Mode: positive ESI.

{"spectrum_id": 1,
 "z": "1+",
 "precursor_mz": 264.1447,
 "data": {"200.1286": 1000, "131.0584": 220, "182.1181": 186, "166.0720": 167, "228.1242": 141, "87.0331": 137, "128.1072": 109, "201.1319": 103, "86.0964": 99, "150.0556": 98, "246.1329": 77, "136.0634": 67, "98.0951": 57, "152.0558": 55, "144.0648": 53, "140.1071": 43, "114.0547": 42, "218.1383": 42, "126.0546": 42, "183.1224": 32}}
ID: Likely formula C11H21NO6 ([M+H]+, ion C11H22NO6+). Estimated probability 0.96. It comes off at 0.4 min.
Peak formulas, by exact mass: 228.1242: C11H18NO4+ (loss of 2 H2O); 200.1286: C10H18NO3+ (loss of CH2O2 + H2O); 182.1181: C10H16NO2+ (loss of CH6O4); 166.0720: C5H12NO5+ (loss of C6H10O); 152.0558: C4H10NO5+; 150.0556: C8H8NO2+; 140.1071: C8H14NO+; 128.1072: C7H14NO+; 114.0547: C5H8NO2+; 86.0964: C5H12N+
Possible structures for C11H21NO6 [M+H]+ (probability): CC(C)CC(NCC(=O)C(O)C(O)CO)C(=O)O, p=0.19; CC(C)CC(NCC1(O)OCC(O)C1O)C(=O)O (in silico), p=0.16; other, p=0.65

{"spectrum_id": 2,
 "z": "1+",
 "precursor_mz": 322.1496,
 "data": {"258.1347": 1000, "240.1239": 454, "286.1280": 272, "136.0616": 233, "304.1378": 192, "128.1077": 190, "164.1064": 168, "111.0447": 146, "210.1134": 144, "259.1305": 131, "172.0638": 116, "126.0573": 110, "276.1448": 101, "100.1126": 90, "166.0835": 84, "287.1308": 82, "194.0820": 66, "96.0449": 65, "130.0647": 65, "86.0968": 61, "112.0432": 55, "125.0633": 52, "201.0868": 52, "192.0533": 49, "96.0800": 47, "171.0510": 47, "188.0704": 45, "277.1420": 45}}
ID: Likely formula C13H23NO8 ([M+H]+, ion C13H24NO8+). Estimated probability 0.95. It comes off at 0.7 min.
Peak formulas, by exact mass: 276.1448: C12H22NO6+ (loss of CH2O2); 258.1347: C12H20NO5+ (loss of CH2O2 + H2O); 240.1239: C12H18NO4+ (loss of CH6O4); 210.1134: C11H16NO3+; 194.0820: C10H12NO3+; 171.0510: C4H11O7+; 136.0616: C4H10NO4+; 128.1077: C7H14NO+; 111.0447: C6H7O2+; 100.1126: C6H14N+; 96.0449: C5H6NO+; 86.0968: C5H12N+

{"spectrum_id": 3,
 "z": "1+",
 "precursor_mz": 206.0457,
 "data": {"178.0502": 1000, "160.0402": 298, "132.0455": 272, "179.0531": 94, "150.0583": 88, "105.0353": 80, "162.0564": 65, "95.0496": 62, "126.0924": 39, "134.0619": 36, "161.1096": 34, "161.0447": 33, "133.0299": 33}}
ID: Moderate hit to xanthurenic acid, O=C(O)c1cc(O)c2cccc(O)c2n1; C10H7NO4 as [M+H]+. The formula is firmer than the structure. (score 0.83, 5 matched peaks). It comes off at 0.9 min.
Peak formulas, by exact mass: 178.0502: C9H8NO3+ (loss of CO); 160.0402: C9H6NO2+ (loss of CH2O2); 132.0455: C8H6NO+ (loss of C2H2O3)

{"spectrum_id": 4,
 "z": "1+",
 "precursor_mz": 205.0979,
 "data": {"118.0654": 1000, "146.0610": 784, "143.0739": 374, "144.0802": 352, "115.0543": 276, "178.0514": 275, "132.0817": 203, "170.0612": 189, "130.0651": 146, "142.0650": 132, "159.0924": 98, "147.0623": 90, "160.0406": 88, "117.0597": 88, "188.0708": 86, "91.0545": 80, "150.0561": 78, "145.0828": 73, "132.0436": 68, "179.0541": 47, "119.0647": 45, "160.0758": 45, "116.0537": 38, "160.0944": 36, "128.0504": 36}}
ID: [M+H]+ of Tryptophan (C11H12N2O2); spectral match. NC(Cc1c[nH]c2ccccc12)C(=O)O. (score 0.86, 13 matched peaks). It comes off at 1.0 min.
Peak formulas, by exact mass: 188.0708: C11H10NO2+ (loss of NH3); 170.0612: C11H8NO+ (loss of H2O + NH3); 159.0924: C10H11N2+ tryptophan immonium; 146.0610: C9H8NO+ (loss of C2H5NO); 143.0739: C10H9N+•; 142.0650: C10H8N+ (loss of CH5NO2); 132.0817: C9H10N+ (piece *Cc1c[nH]c2ccccc12); 130.0651: C9H8N+ indolylmethyl (quinolinium); 118.0654: C8H8N+ (piece *c1c[nH]c2ccccc12); 115.0543: C9H7+ (loss of C2H6N2O2); 91.0545: C7H7+

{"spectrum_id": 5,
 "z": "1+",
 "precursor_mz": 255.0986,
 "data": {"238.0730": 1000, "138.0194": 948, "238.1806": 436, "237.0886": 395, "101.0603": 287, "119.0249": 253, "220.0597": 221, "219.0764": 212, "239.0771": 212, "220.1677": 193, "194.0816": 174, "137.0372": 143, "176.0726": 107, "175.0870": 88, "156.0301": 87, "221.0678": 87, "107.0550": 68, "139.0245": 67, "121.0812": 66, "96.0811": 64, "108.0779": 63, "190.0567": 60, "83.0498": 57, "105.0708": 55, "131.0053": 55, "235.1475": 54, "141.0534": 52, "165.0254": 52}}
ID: Composition C11H15N2O5+; not identified further. Estimated probability 1.00. It comes off at 2.7 min.
Peak formulas, by exact mass: 238.0730: C11H12NO5+ (loss of NH3); 237.0886: C11H13N2O4+ (loss of H2O); 194.0816: C10H12NO3+ (loss of CH3NO2); 176.0726: C10H10NO2+ (loss of CH5NO3); 175.0870: C10H11N2O+ (loss of CH4O4); 156.0301: C6H6NO4+ (loss of C5H9NO); 138.0194: C6H4NO3+; 105.0708: C8H9+; 101.0603: C5H9O2+; 96.0811: C6H10N+; 83.0498: C5H7O+

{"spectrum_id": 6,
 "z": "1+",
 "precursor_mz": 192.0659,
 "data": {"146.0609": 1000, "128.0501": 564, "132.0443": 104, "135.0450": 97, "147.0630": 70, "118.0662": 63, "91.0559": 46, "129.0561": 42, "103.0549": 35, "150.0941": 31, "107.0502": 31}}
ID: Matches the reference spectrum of (2-oxo-2,3-dihydro-1H-indol-3-yl)acetic acid. Formula C10H9NO3, ion [M+H]+, structure O=C(O)CC1C(O)=Nc2ccccc21. The isomer 2-oxo-1,2,3,4-tetrahydroquinoline-4-carboxylic acid (O=C1CC(C(=O)O)c2ccccc2N1) fits about as well. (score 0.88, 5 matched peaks). It comes off at 2.7 min.
Peak formulas, by exact mass: 146.0609: C9H8NO+ (loss of CH2O2); 132.0443: C8H6NO+ (loss of C2H4O2); 128.0501: C9H6N+ (loss of CH2O2 + H2O); 118.0662: C8H8N+ (loss of C2H2O3)

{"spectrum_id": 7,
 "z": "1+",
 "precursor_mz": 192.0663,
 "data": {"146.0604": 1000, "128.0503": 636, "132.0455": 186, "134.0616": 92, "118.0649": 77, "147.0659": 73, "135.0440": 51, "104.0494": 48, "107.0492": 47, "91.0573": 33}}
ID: Neutral formula C10H9NO3 ([M+H]+); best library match (2-oxo-2,3-dihydro-1H-indol-3-yl)acetic acid, SMILES O=C(O)CC1C(O)=Nc2ccccc21. Ambiguous: 2-oxo-1,2,3,4-tetrahydroquinoline-4-carboxylic acid (O=C1CC(C(=O)O)c2ccccc2N1) fits too. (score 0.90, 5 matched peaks). It comes off at 2.7 min.
Peak formulas, by exact mass: 146.0604: C9H8NO+ (loss of CH2O2); 132.0455: C8H6NO+ (loss of C2H4O2); 128.0503: C9H6N+ (loss of CH2O2 + H2O); 118.0649: C8H8N+ (loss of C2H2O3); 104.0494: C7H6N+ (loss of C3H4O3)

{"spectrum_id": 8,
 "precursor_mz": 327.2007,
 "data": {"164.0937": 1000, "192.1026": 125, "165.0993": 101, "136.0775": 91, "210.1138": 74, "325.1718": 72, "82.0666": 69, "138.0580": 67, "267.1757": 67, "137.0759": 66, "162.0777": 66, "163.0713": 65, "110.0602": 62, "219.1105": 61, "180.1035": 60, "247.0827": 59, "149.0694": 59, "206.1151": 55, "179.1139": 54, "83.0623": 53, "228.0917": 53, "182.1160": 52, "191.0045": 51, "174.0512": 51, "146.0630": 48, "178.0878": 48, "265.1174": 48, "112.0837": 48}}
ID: Not annotated. It comes off at 2.8 min.

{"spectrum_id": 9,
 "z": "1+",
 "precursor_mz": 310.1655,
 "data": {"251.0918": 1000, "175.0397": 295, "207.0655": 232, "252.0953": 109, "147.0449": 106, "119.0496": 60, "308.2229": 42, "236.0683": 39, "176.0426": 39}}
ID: [M]+ of Sinapine (C16H24NO5); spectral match. COc1cc(C=CC(=O)OCC[N+](C)(C)C)cc(OC)c1O Regioisomers cannot be ruled out by MS2. It comes off at 2.9 min.
Peak formulas, by exact mass: 251.0918: C13H15O5+ (piece *CCOC(=O)C=Cc1cc(OC)c(O)c(OC)c1); 207.0655: C11H11O4+ (piece *C(=O)C=Cc1cc(OC)c(O)c(OC)c1); 147.0449: C9H7O2+ coumaroyl acylium; 119.0496: C8H7O+

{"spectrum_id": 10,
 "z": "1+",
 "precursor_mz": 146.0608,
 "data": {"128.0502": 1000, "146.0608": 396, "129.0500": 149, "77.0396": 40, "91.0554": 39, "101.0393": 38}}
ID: Composition C9H8NO+; not identified further. Estimated probability 1.00. It comes off at 3.0 min.
Peak formulas, by exact mass: 146.0608: precursor; 128.0502: C9H6N+ (loss of H2O)

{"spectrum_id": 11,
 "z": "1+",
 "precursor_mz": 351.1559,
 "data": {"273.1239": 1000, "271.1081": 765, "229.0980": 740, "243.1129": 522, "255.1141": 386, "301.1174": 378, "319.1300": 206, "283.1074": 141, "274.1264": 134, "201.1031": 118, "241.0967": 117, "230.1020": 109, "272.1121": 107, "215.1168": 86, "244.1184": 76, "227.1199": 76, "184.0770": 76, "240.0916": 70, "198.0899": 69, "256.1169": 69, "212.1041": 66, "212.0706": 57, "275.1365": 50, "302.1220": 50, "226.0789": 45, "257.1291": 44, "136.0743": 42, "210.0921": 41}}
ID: Likely formula C17H22N2O6 ([M+H]+, ion C17H23N2O6+). Estimated probability 0.94. It comes off at 3.2 min.
Peak formulas, by exact mass: 319.1300: C16H19N2O5+ (loss of CH4O); 283.1074: C13H17NO6+•; 273.1239: C15H17N2O3+ (loss of C2H6O3); 271.1081: C15H15N2O3+ (loss of C2H8O3); 257.1291: C15H17N2O2+ (loss of C2H6O4); 255.1141: C15H15N2O2+ (loss of C2H8O4); 241.0967: C11H15NO5+•; 229.0980: C13H13N2O2+; 227.1199: C14H15N2O+; 210.0921: C14H12NO+; 201.1031: C12H13N2O+; 184.0770: C12H10NO+

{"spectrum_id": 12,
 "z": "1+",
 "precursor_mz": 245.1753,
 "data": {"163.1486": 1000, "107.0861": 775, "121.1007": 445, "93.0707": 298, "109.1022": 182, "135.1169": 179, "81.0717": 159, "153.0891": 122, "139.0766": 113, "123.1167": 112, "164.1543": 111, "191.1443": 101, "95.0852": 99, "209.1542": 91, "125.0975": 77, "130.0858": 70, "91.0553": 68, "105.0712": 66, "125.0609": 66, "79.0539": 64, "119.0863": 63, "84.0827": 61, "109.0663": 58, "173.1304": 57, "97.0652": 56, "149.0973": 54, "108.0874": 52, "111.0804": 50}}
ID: Likely formula C13H24O4 ([M+H]+, ion C13H25O4+). Estimated probability 0.94. It comes off at 3.2 min.
Peak formulas, by exact mass: 209.1542: C13H21O2+ (loss of 2 H2O); 191.1443: C13H19O+ (loss of 3 H2O); 163.1486: C12H19+ (loss of CH6O4); 149.0973: C10H13O+ (loss of C3H12O3); 135.1169: C10H15+; 125.0975: C8H13O+; 125.0609: C7H9O2+; 123.1167: C9H15+; 119.0863: C9H11+; 111.0804: C7H11O+; 109.1022: C8H13+; 109.0663: C7H9O+; 107.0861: C8H11+; 105.0712: C8H9+; 97.0652: C6H9O+; 95.0852: C7H11+; 93.0707: C7H9+; 91.0553: C7H7+; 79.0539: C6H7+

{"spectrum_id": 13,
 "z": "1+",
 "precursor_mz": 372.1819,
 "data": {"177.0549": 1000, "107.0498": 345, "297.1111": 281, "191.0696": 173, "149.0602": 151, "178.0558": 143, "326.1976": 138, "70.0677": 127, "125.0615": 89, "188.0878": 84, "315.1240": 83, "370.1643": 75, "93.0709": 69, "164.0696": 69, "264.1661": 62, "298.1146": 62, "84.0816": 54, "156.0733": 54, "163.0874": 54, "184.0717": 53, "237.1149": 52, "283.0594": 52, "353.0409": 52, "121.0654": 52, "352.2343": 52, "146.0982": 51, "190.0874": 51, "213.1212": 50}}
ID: Composition C21H26NO5+; not identified further. Estimated probability 0.96. It comes off at 3.3 min.
Peak formulas, by exact mass: 315.1240: C18H19O5+ (loss of C3H7N); 190.0874: C11H12NO2+; 177.0549: C10H9O3+; 149.0602: C9H9O2+; 146.0982: C10H12N+; 125.0615: C7H9O2+; 121.0654: C8H9O+; 107.0498: C7H7O+; 93.0709: C7H9+; 84.0816: C5H10N+

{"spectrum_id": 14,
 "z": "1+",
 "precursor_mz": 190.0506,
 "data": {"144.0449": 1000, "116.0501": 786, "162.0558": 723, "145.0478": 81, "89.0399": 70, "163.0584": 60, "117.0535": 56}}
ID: Putatively Kynurenic acid (C10H7NO3, [M+H]+): OC(=O)c1cc(=O)c2ccccc2[nH]1. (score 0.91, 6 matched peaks). It comes off at 3.4 min.
Peak formulas, by exact mass: 162.0558: C9H8NO2+ (loss of CO); 144.0449: C9H6NO+ (loss of CH2O2); 116.0501: C8H6N+ (loss of C2H2O3); 89.0399: C7H5+

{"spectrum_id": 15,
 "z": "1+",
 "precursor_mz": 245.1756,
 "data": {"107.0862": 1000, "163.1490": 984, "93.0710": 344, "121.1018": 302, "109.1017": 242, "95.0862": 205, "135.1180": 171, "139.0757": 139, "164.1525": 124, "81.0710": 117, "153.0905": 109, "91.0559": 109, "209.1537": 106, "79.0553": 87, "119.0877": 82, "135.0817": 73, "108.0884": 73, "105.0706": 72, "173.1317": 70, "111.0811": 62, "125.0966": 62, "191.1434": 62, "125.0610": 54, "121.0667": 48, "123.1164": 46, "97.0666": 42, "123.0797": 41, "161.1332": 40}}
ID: Likely formula C13H24O4 ([M+H]+, ion C13H25O4+). Estimated probability 0.95. It comes off at 3.4 min.
Peak formulas, by exact mass: 191.1434: C13H19O+ (loss of 3 H2O); 163.1490: C12H19+ (loss of CH6O4); 135.1180: C10H15+; 125.0966: C8H13O+; 125.0610: C7H9O2+; 121.1018: C9H13+; 111.0811: C7H11O+; 109.1017: C8H13+; 107.0862: C8H11+; 105.0706: C8H9+; 95.0862: C7H11+; 93.0710: C7H9+; 81.0710: C6H9+; 79.0553: C6H7+

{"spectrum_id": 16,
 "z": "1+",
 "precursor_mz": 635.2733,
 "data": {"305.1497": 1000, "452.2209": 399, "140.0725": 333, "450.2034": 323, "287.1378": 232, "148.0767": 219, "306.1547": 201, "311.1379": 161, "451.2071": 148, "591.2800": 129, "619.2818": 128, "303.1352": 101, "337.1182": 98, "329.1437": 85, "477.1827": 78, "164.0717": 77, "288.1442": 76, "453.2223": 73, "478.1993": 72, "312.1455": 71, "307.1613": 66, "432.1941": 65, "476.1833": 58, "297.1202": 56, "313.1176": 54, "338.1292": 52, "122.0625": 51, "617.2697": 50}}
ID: Likely formula C33H38N4O9 ([M+H]+, ion C33H39N4O9+). Estimated probability 0.90. It comes off at 3.5 min.
Peak formulas, by exact mass: 478.1993: C26H28N3O6+; 477.1827: C30H25N2O4+; 476.1833: C26H26N3O6+; 452.2209: C25H30N3O5+; 450.2034: C25H28N3O5+; 432.1941: C25H26N3O4+; 312.1455: C15H22NO6+; 311.1379: C13H19N4O5+; 303.1352: C16H19N2O4+; 164.0717: C9H10NO2+; 148.0767: C9H10NO+; 140.0725: C7H10NO2+

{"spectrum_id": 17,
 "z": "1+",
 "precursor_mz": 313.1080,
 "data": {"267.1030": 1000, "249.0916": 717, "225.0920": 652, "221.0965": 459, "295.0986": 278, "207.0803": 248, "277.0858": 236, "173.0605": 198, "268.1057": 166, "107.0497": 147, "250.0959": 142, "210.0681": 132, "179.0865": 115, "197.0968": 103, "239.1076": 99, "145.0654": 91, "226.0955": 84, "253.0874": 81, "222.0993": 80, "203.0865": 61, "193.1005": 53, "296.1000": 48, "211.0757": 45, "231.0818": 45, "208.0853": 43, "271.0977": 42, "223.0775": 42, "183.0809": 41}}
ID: Likely formula C18H16O5 ([M+H]+, ion C18H17O5+). Estimated probability 0.90. It comes off at 3.7 min.
Peak formulas, by exact mass: 295.0986: C18H15O4+ (loss of H2O); 271.0977: C16H15O4+ (loss of C2H2O); 267.1030: C17H15O3+ (loss of CH2O2); 253.0874: C16H13O3+ (loss of C2H4O2); 249.0916: C17H13O2+ (loss of CH2O2 + H2O); 239.1076: C16H15O2+ (loss of C2H2O3); 231.0818: C17H11O+ (loss of CH6O4); 225.0920: C15H13O2+ (loss of C3H4O3); 223.0775: C15H11O2+ (loss of C3H6O3); 221.0965: C16H13O+ (loss of C2H4O4); 211.0757: C14H11O2+; 210.0681: C14H10O2+•; 203.0865: C16H11+; 197.0968: C14H13O+; 183.0809: C13H11O+; 179.0865: C14H11+; 173.0605: C11H9O2+; 145.0654: C10H9O+; 107.0497: C7H7O+

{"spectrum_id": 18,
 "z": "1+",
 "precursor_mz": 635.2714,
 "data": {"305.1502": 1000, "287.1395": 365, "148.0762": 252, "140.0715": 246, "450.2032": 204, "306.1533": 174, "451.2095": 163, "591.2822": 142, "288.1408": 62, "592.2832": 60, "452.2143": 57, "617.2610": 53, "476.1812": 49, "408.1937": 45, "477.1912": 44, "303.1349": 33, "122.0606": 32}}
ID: Likely formula C33H38N4O9 ([M+H]+, ion C33H39N4O9+). Class: Tetrapyrroles and derivatives. Estimated probability 0.94. It comes off at 3.8 min.
Peak formulas, by exact mass: 591.2822: C32H39N4O7+ (loss of CO2); 477.1912: C23H29N2O9+; 451.2095: C22H31N2O8+; 408.1937: C23H26N3O4+; 305.1502: C16H21N2O4+; 287.1395: C16H19N2O3+; 148.0762: C9H10NO+; 140.0715: C7H10NO2+

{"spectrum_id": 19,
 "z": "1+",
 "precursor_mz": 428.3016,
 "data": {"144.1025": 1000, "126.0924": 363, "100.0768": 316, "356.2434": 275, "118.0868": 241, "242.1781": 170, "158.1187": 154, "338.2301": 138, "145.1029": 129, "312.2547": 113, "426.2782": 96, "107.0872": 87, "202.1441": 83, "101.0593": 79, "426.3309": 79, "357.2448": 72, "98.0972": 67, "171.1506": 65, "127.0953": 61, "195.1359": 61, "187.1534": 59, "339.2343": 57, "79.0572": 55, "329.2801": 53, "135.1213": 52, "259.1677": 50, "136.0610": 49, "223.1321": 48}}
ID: Composition C23H42NO6+; not identified further. Estimated probability 0.92. It comes off at 4.3 min.
Peak formulas, by exact mass: 312.2547: C18H34NO3+; 202.1441: C10H20NO3+; 158.1187: C8H16NO2+; 144.1025: C7H14NO2+; 136.0610: C4H10NO4+; 126.0924: C7H12NO+; 118.0868: C5H12NO2+; 100.0768: C5H10NO+; 98.0972: C6H12N+
Possible structures for C23H41NO6 [M+H]+ (probability): CCCCCCC(CCCCCC(C(=O)O)C(=O)O)COC(=O)C1CCN(C)CC1, p=0.15; other, p=0.85

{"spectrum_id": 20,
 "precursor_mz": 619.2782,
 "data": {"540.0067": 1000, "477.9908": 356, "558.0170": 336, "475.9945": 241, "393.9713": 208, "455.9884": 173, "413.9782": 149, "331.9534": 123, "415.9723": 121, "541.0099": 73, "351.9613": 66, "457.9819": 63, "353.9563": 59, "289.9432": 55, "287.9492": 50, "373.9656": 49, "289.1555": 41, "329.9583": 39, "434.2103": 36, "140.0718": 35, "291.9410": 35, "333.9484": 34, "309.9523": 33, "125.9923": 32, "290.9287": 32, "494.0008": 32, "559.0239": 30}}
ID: No annotation. It comes off at 4.4 min.

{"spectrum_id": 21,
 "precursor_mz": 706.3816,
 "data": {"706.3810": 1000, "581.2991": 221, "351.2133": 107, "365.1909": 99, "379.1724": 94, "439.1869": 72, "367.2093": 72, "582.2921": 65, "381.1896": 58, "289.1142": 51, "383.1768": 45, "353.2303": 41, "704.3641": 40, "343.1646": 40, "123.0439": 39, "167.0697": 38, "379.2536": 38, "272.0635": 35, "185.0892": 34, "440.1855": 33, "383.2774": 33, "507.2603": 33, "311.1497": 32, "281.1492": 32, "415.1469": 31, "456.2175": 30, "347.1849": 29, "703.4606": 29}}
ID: Unassigned. It comes off at 4.5 min.

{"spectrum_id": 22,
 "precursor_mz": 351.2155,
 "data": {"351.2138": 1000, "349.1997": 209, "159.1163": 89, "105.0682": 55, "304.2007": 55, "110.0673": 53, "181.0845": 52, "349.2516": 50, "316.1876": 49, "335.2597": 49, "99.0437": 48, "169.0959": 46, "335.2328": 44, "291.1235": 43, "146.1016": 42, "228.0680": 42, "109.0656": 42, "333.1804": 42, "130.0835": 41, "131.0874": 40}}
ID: Unassigned. It comes off at 4.5 min.

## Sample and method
Sample origin: Diceros bicornis
MS platform: maXis
Preparation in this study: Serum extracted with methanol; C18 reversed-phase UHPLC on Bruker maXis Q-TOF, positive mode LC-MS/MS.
Sample: material: serum; extract: methanol
Project: SD Zoo - Rhino serum - 2020
